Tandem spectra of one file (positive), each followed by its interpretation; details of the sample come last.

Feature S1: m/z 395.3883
69.070   1.00 C5H9+
57.070   0.88 C4H9+
83.085   0.86 C6H11+
97.101   0.84 C7H13+
81.070   0.76 C6H9+
95.086   0.70 C7H11+
71.086   0.68 C5H11+
55.055   0.51 C4H7+
345.352   0.51
135.117   0.44 C10H15+
109.101   0.44 C8H13+
121.101   0.43 C9H13+
67.054   0.41 C5H7+
85.101   0.38 C6H13+
93.070   0.34 C7H9+
107.086   0.34 C8H11+
149.133   0.33 C11H17+
111.117   0.32 C8H15+
363.363   0.31
123.117   0.22 C9H15+
97.065   0.21 C6H9O+
163.148   0.21 C12H19+
Assignment: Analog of FA 22:1; mass difference +56.0626, +C4H8. Ion C26H51O2+, neutral C26H50O2. Probably C4H8 more (longer chain); the site is not known. RT = 10.5 min

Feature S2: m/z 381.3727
69.070   1.00 C5H9+
57.070   0.90 C4H9+
83.086   0.86 C6H11+
97.101   0.85 C7H13+
95.086   0.84 C7H11+
81.070   0.73 C6H9+
71.086   0.65 C5H11+
55.055   0.56 C4H7+
109.101   0.47 C8H13+
67.054   0.45 C5H7+
121.101   0.42 C9H13+
85.101   0.41 C6H13+
135.117   0.39 C10H15+
111.117   0.35 C8H15+
331.336   0.34
93.070   0.32 C7H9+
107.086   0.27 C8H11+
123.117   0.27 C9H15+
149.133   0.23 C11H17+
349.347   0.23
97.065   0.21 C6H9O+
163.148   0.16 C12H19+
Assignment: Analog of FA 22:1; mass difference +42.0470, +C3H6. So [M+H]+ of C25H48O2. Probably C3H6 more (longer chain); the site is not known. RT = 10.2 min

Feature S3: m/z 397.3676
95.086   1.00 C7H11+
81.070   0.91 C6H9+
69.070   0.81 C5H9+
83.086   0.72 C6H11+
97.101   0.65 C7H13+
109.101   0.63 C8H13+
57.070   0.56 C4H9+
67.054   0.53 C5H7+
71.086   0.40 C5H11+
123.117   0.37 C9H15+
55.055   0.34 C4H7+
111.117   0.33 C8H15+
137.133   0.22 C10H17+
347.331   0.21 C24H43O+ (CH6O2 lost)
121.101   0.18 C9H13+
135.117   0.18 C10H15+
85.065   0.18 C5H9O+
85.101   0.18 C6H13+
93.070   0.13 C7H9+
125.132   0.13 C9H17+
151.148   0.12 C11H19+
329.319   0.12 C24H41+ (CH8O3 lost)
Assignment: Composition C25H49O3+; not identified further. Confidence 1.00. RT = 9.9 min

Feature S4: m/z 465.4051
86.096   1.00 C5H12N+
70.065   0.19 C4H8N+
86.060   0.14 C4H8NO+
95.086   0.04 C7H11+
81.070   0.03
69.070   0.03
109.101   0.03
67.054   0.02
57.070   0.02
Assignment: Composition C28H53N2O3+; not identified further. Likely class: Carboxylic acids and derivatives. Confidence 0.95. RT = 9.6 min

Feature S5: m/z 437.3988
419.388   1.00 C28H51O2+ (H2O lost)
95.086   0.42 C7H11+
81.070   0.35 C6H9+
69.070   0.26 C5H9+
109.101   0.26 C8H13+
83.086   0.23 C6H11+
67.054   0.22 C5H7+
97.101   0.19 C7H13+
57.070   0.19 C4H9+
55.055   0.15 C4H7+
123.117   0.15 C9H15+
121.101   0.13 C9H13+
93.070   0.13 C7H9+
135.117   0.12 C10H15+
401.379   0.12 C28H49O+ (2 H2O lost)
107.086   0.10 C8H11+
111.117   0.10 C8H15+
71.086   0.09 C5H11+
405.333   0.08
137.133   0.08 C10H17+
97.065   0.08 C6H9O+
79.054   0.08 C6H7+
Assignment: Composition C28H53O3+; not identified further. Likely class: Fatty Acyls. Confidence 0.97. RT = 9.9 min

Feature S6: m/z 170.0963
170.096   1.00 C12H12N+ precursor
93.057   0.14 C6H7N+•
92.050   0.12 C6H6N+ (C6H6 lost)
129.066   0.02
146.961   0.02
128.951   0.02
84.045   0.01
129.102   0.01
153.070   0.01 C12H9+ (NH3 lost)
72.045   0.01
67.992   0.01
114.055   0.01
69.070   0.01
133.076   0.01
Assignment: Composition C12H12N+; not identified further. Likely class: Benzene and substituted derivatives. Confidence 1.00. RT = 10.5 min

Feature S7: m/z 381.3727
381.373   1.00 C25H49O2+ precursor
95.086   0.94 C7H11+
69.070   0.90 C5H9+
83.086   0.76 C6H11+
81.070   0.76 C6H9+
109.101   0.64 C8H13+
57.070   0.57 C4H9+
97.101   0.55 C7H13+
55.055   0.52 C4H7+
67.054   0.43 C5H7+
71.086   0.34 C5H11+
123.117   0.31 C9H15+
111.117   0.27 C8H15+
85.065   0.21 C5H9O+
121.101   0.18 C9H13+
135.117   0.17 C10H15+
137.132   0.14 C10H17+
93.070   0.14 C7H9+
85.101   0.14 C6H13+
57.034   0.13 C3H5O+
107.085   0.12 C8H11+
71.049   0.11 C4H7O+
Assignment: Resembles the [M+H]+ spectrum of FA 22:1 (m/z 339.3258); the precursor differs by +C3H6. Formula C25H48O2, [M+H]+. Probably C3H6 more (longer chain); the site is not known. RT = 9.8 min

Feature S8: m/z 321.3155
321.315   1.00 C22H41O+ precursor
69.070   0.87 C5H9+
83.086   0.78 C6H11+
95.086   0.70 C7H11+
97.101   0.64 C7H13+
81.070   0.60 C6H9+
109.101   0.44 C8H13+
55.055   0.43 C4H7+
67.054   0.37 C5H7+
303.305   0.33 C22H39+ (H2O lost)
57.070   0.32 C4H9+
111.117   0.29 C8H15+
135.117   0.25 C10H15+
121.101   0.23 C9H13+
71.086   0.21 C5H11+
123.117   0.20 C9H15+
93.070   0.15 C7H9+
149.133   0.14 C11H17+
107.086   0.13 C8H11+
85.101   0.11 C6H13+
79.054   0.10 C6H7+
125.132   0.09 C9H17+
Assignment: Composition C22H41O+; not identified further. Likely class: Fatty Acyls. Confidence 1.00. RT = 9.6 min

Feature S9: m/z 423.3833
95.086   1.00 C7H11+
81.070   0.84 C6H9+
405.374   0.83 C27H49O2+ (H2O lost)
109.101   0.61 C8H13+
121.101   0.54 C9H13+
69.070   0.51 C5H9+
83.086   0.49 C6H11+
67.054   0.49 C5H7+
135.117   0.39 C10H15+
97.101   0.37 C7H13+
93.070   0.33 C7H9+
55.055   0.33 C4H7+
107.086   0.31 C8H11+
123.117   0.29 C9H15+
387.363   0.29 C27H47O+ (2 H2O lost)
57.070   0.28 C4H9+
97.065   0.25 C6H9O+
79.054   0.21 C6H7+
149.133   0.17 C11H17+
71.086   0.15 C5H11+
111.117   0.14 C8H15+
137.133   0.12 C10H17+
Assignment: Composition C27H51O3+; not identified further. Likely class: Fatty Acyls. Confidence 0.98. RT = 9.9 min

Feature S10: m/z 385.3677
57.070   1.00 C4H9+
71.086   0.80 C5H11+
69.070   0.69 C5H9+
83.086   0.64 C6H11+
81.070   0.55 C6H9+
95.086   0.55 C7H11+
97.101   0.51 C7H13+
85.101   0.49 C6H13+
121.101   0.38 C9H13+
135.117   0.38 C10H15+
55.054   0.34 C4H7+
107.086   0.32 C8H11+
149.133   0.30 C11H17+
93.070   0.30 C7H9+
109.101   0.30 C8H13+
163.148   0.24 C12H19+
67.054   0.23 C5H7+
111.117   0.22 C8H15+
335.331   0.22 C23H43O+ (CH6O2 lost)
317.321   0.21 C23H41+ (CH8O3 lost)
139.112   0.20 C9H15O+
97.065   0.19 C6H9O+
Assignment: C24H49O3+; most likely C24H48O3 as [M+H]+. No structure assigned. Likely class: Fatty Acyls. Confidence 0.99. RT = 10.0 min

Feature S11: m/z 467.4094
95.086   1.00 C7H11+
81.070   0.91 C6H9+
417.373   0.87
69.070   0.77 C5H9+
83.086   0.67 C6H11+
109.101   0.60 C8H13+
97.101   0.56 C7H13+
67.054   0.54 C5H7+
121.101   0.49 C9H13+
431.388   0.43
93.070   0.43 C7H9+
57.070   0.42 C4H9+
55.055   0.41 C4H7+
107.086   0.33 C8H11+
135.117   0.32 C10H15+
435.383   0.31
123.117   0.27 C9H15+
71.086   0.26 C5H11+
111.117   0.25 C8H15+
149.133   0.21 C11H17+
79.054   0.20 C6H7+
389.380   0.17
Assignment: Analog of MG 24:1; mass difference +26.0157, +C2H2. Formula C29H54O4, [M+H]+. Treat the relationship as a lead only. RT = 10.1 min

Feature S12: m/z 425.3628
71.086   1.00 C5H11+
155.070   0.75 C8H11O3+
81.070   0.75 C6H9+
57.070   0.68 C4H9+
85.101   0.51 C6H13+
147.092   0.29
69.070   0.19 C5H9+
127.075   0.19 C7H11O2+
109.065   0.18 C7H9O+
95.086   0.18 C7H11+
83.086   0.17 C6H11+
97.101   0.17 C7H13+
109.101   0.12 C8H13+
55.055   0.10 C4H7+
111.117   0.08 C8H15+
67.054   0.07 C5H7+
123.117   0.06 C9H15+
137.132   0.05 C10H17+
93.070   0.05 C7H9+
107.085   0.05 C8H11+
135.117   0.04 C10H15+
173.081   0.04
Assignment: C26H49O4+; most likely C26H48O4 as [M+H]+. No structure assigned. Confidence 0.95. RT = 10.4 min.
Chance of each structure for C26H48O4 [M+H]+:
DINCH, CC(C)CCCCCCOC(=O)C1CCCCC1C(=O)OCCCCCCC(C)C 0.22
CC(C)CCCCCCCCCCCCCCCOC(=O)C1CCCCC1C(=O)O 0.10
something else 0.68

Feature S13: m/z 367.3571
69.070   1.00 C5H9+
57.070   0.91 C4H9+
83.086   0.90 C6H11+
95.086   0.84 C7H11+
97.101   0.83 C7H13+
81.070   0.74 C6H9+
71.086   0.61 C5H11+
109.101   0.54 C8H13+
317.321   0.50
135.117   0.49 C10H15+
55.055   0.49 C4H7+
121.101   0.46 C9H13+
67.054   0.41 C5H7+
85.101   0.40 C6H13+
326.342   0.39
111.117   0.37 C8H15+
107.086   0.36 C8H11+
93.070   0.34 C7H9+
149.133   0.33 C11H17+
335.331   0.32
163.148   0.26 C12H19+
123.117   0.24 C9H15+
Assignment: Level 3: related to FA 22:1, with +C2H4 (+28.0313 Da). Formula C24H46O2, [M+H]+. Most simply C2H4 more (chain two carbons longer, or two methyls), position undetermined. RT = 9.9 min

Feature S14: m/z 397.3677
95.086   1.00 C7H11+
81.070   0.75 C6H9+
83.086   0.72 C6H11+
109.101   0.67 C8H13+
97.101   0.65 C7H13+
69.070   0.61 C5H9+
57.070   0.48 C4H9+
67.054   0.42 C5H7+
123.117   0.36 C9H15+
55.055   0.33 C4H7+
111.117   0.33 C8H15+
71.086   0.26 C5H11+
57.034   0.18 C3H5O+
121.101   0.17 C9H13+
85.101   0.16 C6H13+
137.132   0.14 C10H17+
85.065   0.13 C5H9O+
93.070   0.13 C7H9+
361.348   0.11 C25H45O+ (2 H2O lost)
107.085   0.11 C8H11+
71.049   0.11 C4H7O+
135.117   0.11 C10H15+
Assignment: Composition C25H49O3+; not identified further. Confidence 1.00. RT = 9.5 min

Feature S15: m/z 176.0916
148.097   1.00 C6H14NO3+ (CO lost)
104.071   0.36 C4H10NO2+ (C3H4O2 lost)
176.093   0.16 C7H14NO4+ precursor
158.081   0.10 C7H12NO3+ (H2O lost)
56.050   0.08 C3H6N+
57.034   0.05 C3H5O+
58.065   0.03
130.086   0.03
74.060   0.03
128.071   0.02
130.065   0.02
Assignment: C7H14NO4+; most likely C7H13NO4 as [M+H]+. No structure assigned. Likely class: Carboxylic acids and derivatives. Confidence 0.80. RT = 10.2 min.
Chance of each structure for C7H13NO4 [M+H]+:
O=C1OCCC1NCC(O)CO (in silico) 0.06
O=C1OCCC1NC(CO)CO (in silico) 0.05
5,5-bis(hydroxymethyl)-3-methylmorpholin-2-one, CC1NC(CO)(CO)COC1=O 0.04
something else 0.85

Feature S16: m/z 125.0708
125.071   1.00 C6H9N2O+ precursor
84.044   0.36 C4H6NO+ (C2H3N lost)
84.056   0.18
83.060   0.06 C4H7N2+ (C2H2O lost)
107.060   0.05 C6H7N2+ (H2O lost)
97.076   0.03 C5H9N2+ (CO lost)
56.050   0.02 C3H6N+ (C3H3NO lost)
108.064   0.02
108.056   0.02
82.065   0.01 C5H8N+ (HNCO lost)
70.065   0.01
97.028   0.01
108.044   0.01
80.050   0.01
84.081   0.01
Assignment: Composition C6H9N2O+; not identified further. Likely class: Diazines. Confidence 1.00. RT = 10.5 min

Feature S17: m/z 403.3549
403.355   1.00 C25H48NaO2+ precursor
81.070   0.12 C6H9+
95.086   0.10 C7H11+
109.101   0.07 C8H13+
107.086   0.06 C8H11+
121.101   0.05 C9H13+
67.054   0.05 C5H7+
69.070   0.05 C5H9+
135.117   0.04 C10H15+
79.054   0.04 C6H7+
123.117   0.04 C9H15+
57.070   0.04 C4H9+
93.070   0.03 C7H9+
83.085   0.03 C6H11+
129.018   0.03
163.148   0.03 C12H19+
375.362   0.03 C24H48NaO+ (CO lost)
97.101   0.03 C7H13+
149.133   0.02 C11H17+
55.054   0.02 C4H7+
105.070   0.02 C8H9+
91.054   0.02 C7H7+
Assignment: Composition C25H48NaO2+; not identified further. Another ion of the same compound would help confirm this. Confidence 0.96. RT = 9.8 min

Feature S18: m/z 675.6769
338.342   1.00 C22H44NO+
83.086   0.59 C6H11+
69.070   0.56 C5H9+
97.101   0.44 C7H13+
57.070   0.43 C4H9+
321.316   0.38 C22H41O+
95.086   0.34 C7H11+
55.055   0.32 C4H7+
81.070   0.32 C6H9+
71.086   0.25 C5H11+
303.305   0.24 C22H39+
111.117   0.22 C8H15+
135.117   0.21 C10H15+
121.101   0.21 C9H13+
109.101   0.20 C8H13+
67.054   0.17 C5H7+
114.091   0.16 C6H12NO+
93.070   0.15 C7H9+
97.065   0.14 C6H9O+
85.101   0.14 C6H13+
107.086   0.13 C8H11+
128.107   0.13 C7H14NO+
Assignment: Composition C44H87N2O2+; not identified further. Likely class: Fatty Acyls. Confidence 0.99. RT = 9.6 min

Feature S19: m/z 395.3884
395.389   1.00 C26H51O2+ precursor
95.086   0.74 C7H11+
69.070   0.71 C5H9+
83.085   0.66 C6H11+
81.070   0.61 C6H9+
97.101   0.52 C7H13+
57.070   0.51 C4H9+
109.101   0.50 C8H13+
55.055   0.38 C4H7+
71.086   0.32 C5H11+
67.054   0.31 C5H7+
123.117   0.27 C9H15+
111.117   0.22 C8H15+
121.101   0.16 C9H13+
85.101   0.16 C6H13+
85.065   0.14 C5H9O+
93.070   0.13 C7H9+
135.117   0.12 C10H15+
137.132   0.11 C10H17+
99.080   0.11 C6H11O+
107.086   0.11 C8H11+
149.133   0.11 C11H17+
Assignment: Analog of FA 22:1; mass difference +56.0626, +C4H8. Formula C26H50O2, [M+H]+. Likely change: C4H8 more (longer chain). RT = 10.1 min

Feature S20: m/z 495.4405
95.086   1.00 C7H11+
459.419   1.00 C31H55O2+ (2 H2O lost)
81.070   0.92 C6H9+
431.382   0.71
69.070   0.69 C5H9+
109.101   0.64 C8H13+
67.054   0.57 C5H7+
83.086   0.57 C6H11+
121.101   0.54 C9H13+
97.101   0.52 C7H13+
93.070   0.45 C7H9+
57.070   0.42 C4H9+
135.117   0.37 C10H15+
107.085   0.37 C8H11+
55.055   0.36 C4H7+
463.414   0.36 C30H55O3+ (CH4O lost)
123.117   0.35 C9H15+
71.086   0.28 C5H11+
445.405   0.27 C30H53O2+ (CH6O2 lost)
79.054   0.26 C6H7+
149.133   0.25 C11H17+
111.117   0.23 C8H15+
Assignment: Composition C31H59O4+; not identified further. Confidence 0.92. RT = 10.3 min

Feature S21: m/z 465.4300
447.420   1.00 C30H55O2+ (H2O lost)
95.086   0.46 C7H11+
81.070   0.40 C6H9+
69.070   0.30 C5H9+
109.101   0.30 C8H13+
83.086   0.29 C6H11+
97.101   0.25 C7H13+
67.054   0.22 C5H7+
57.070   0.20 C4H9+
55.055   0.16 C4H7+
123.117   0.16 C9H15+
121.101   0.16 C9H13+
71.086   0.15 C5H11+
135.117   0.13 C10H15+
429.410   0.12 C30H53O+ (2 H2O lost)
93.070   0.12 C7H9+
107.086   0.11 C8H11+
111.117   0.09 C8H15+
137.132   0.09 C10H17+
79.054   0.09 C6H7+
149.133   0.08 C11H17+
85.101   0.08 C6H13+
Assignment: Composition C30H57O3+; not identified further. Likely class: Fatty Acyls. Confidence 0.97. RT = 10.4 min

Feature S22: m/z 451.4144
433.404   1.00 C29H53O2+ (H2O lost)
95.086   0.44 C7H11+
81.070   0.34 C6H9+
109.101   0.28 C8H13+
69.070   0.25 C5H9+
83.085   0.24 C6H11+
97.101   0.20 C7H13+
67.054   0.19 C5H7+
57.070   0.16 C4H9+
123.117   0.16 C9H15+
55.055   0.15 C4H7+
121.101   0.14 C9H13+
415.393   0.12 C29H51O+ (2 H2O lost)
93.070   0.11 C7H9+
135.117   0.10 C10H15+
107.086   0.10 C8H11+
71.086   0.10 C5H11+
111.117   0.09 C8H15+
97.065   0.08 C6H9O+
149.132   0.07 C11H17+
137.132   0.07 C10H17+
85.065   0.07 C5H9O+
Assignment: Composition C29H55O3+; not identified further. Confidence 0.92. RT = 10.2 min

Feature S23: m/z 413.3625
95.086   1.00 C7H11+
81.070   0.81 C6H9+
83.085   0.60 C6H11+
69.070   0.56 C5H9+
97.101   0.54 C7H13+
67.054   0.51 C5H7+
57.070   0.48 C4H9+
109.101   0.47 C8H13+
135.117   0.44 C10H15+
121.101   0.43 C9H13+
363.326   0.42 C24H43O2+ (CH6O2 lost)
55.054   0.33 C4H7+
71.086   0.33 C5H11+
107.085   0.29 C8H11+
149.133   0.29 C11H17+
123.117   0.28 C9H15+
345.315   0.25 C24H41O+ (CH8O3 lost)
317.321   0.24 C23H41+ (C2H8O4 lost)
335.331   0.24 C23H43O+ (C2H6O3 lost)
93.070   0.23 C7H9+
111.117   0.23 C8H15+
85.101   0.20 C6H13+
Assignment: C25H49O4+; most likely C25H48O4 as [M+H]+. No structure assigned. Likely class: Fatty Acyls. Confidence 0.96. RT = 9.8 min.
Chance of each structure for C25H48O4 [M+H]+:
Pentacosanedioic acid, O=C(O)CCCCCCCCCCCCCCCCCCCCCCCC(=O)O 0.44
2,2,4-tri(propan-2-yl)hexadecanedioic acid, CC(C)C(CCCCCCCCCCCC(=O)O)CC(C(=O)O)(C(C)C)C(C)C 0.03
something else 0.53

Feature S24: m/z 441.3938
95.086   1.00 C7H11+
81.070   0.92 C6H9+
109.101   0.59 C8H13+
69.070   0.58 C5H9+
391.357   0.56 C26H47O2+ (CH6O2 lost)
83.086   0.55 C6H11+
97.101   0.54 C7H13+
67.054   0.54 C5H7+
57.070   0.51 C4H9+
121.101   0.44 C9H13+
135.117   0.41 C10H15+
71.086   0.40 C5H11+
55.055   0.31 C4H7+
149.133   0.27 C11H17+
123.117   0.26 C9H15+
111.117   0.25 C8H15+
85.101   0.25 C6H13+
373.347   0.24 C26H45O+ (CH8O3 lost)
107.086   0.23 C8H11+
93.070   0.23 C7H9+
363.363   0.21 C25H47O+ (C2H6O3 lost)
345.351   0.20 C25H45+ (C2H8O4 lost)
Assignment: C27H53O4+; most likely C27H52O4 as [M+H]+. No structure assigned. Likely class: Fatty Acyls. Confidence 0.97. RT = 10.3 min

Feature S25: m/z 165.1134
165.114   1.00 C8H13N4+ precursor
124.087   0.90 C6H10N3+ (C2H3N lost)
148.087   0.90 C8H10N3+ (NH3 lost)
83.060   0.81 C4H7N2+ (C4H6N2 lost)
107.060   0.65 C6H7N2+ (C2H6N2 lost)
59.061   0.18 C2H7N2+
142.967   0.12
66.034   0.09 C4H4N+ (C4H9N3 lost)
123.092   0.06 C7H11N2+ (CH2N2 lost)
125.071   0.05
125.081   0.04
59.049   0.04
95.086   0.03
124.039   0.03
120.081   0.03
81.070   0.02
137.108   0.02
109.101   0.02
84.044   0.02
149.071   0.02
Assignment: Composition C8H13N4+; not identified further. Confidence 1.00. RT = 10.6 min

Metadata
Source given for the study: community of bacterial strains
Instrument: Q Exactive Plus
Preparation in this study: Strains grown in marine broth 14 days at 25 C, ethyl acetate extraction, C18 SPE cleanup, Hypersil GOLD C18 column, Q Exactive Plus, positive mode data-dependent MS/MS.
Setting: sponge outer cup
Method: Q Exactive Plus, C18, positive mode
Extract: ethyl acetate
Medium: marine broth
Material: bacterial culture ethyl acetate extract
Study: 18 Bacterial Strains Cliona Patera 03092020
